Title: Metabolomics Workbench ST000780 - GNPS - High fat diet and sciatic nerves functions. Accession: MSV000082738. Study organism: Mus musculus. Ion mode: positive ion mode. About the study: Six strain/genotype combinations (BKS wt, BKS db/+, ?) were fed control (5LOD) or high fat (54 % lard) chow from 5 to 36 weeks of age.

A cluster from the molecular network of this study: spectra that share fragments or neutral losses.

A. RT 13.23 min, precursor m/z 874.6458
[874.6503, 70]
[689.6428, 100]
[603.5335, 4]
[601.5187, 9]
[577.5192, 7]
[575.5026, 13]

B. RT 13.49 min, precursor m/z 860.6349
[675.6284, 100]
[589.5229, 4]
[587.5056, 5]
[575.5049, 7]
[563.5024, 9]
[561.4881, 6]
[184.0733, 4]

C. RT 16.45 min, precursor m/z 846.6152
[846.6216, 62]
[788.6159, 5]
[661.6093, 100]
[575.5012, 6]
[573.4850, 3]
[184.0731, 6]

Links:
A vs B: delta m/z 14.0109, +CH2
B vs C: delta m/z 14.0197, +CH2

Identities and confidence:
B: Fragments: 675.6284 C44H83O4+, 575.5049 C37H67O4+, 563.5024 C36H67O4+. Level 3: PS 41:1 | C47H90NO10P | [M+H]+.
A: Fragment formulas: 601.5187 C39H69O4+, 577.5192 C37H69O4+, 575.5026 C37H67O4+. Level 3: PS 42:1 | C48H92NO10P | [M+H]+. Sum composition; the individual chains are not resolved.
C: Fragments: 788.6159 C44H87NO8P+, 575.5012 C37H67O4+. Lipid: PS 40:1 (C46H88NO10P, [M+H]+).
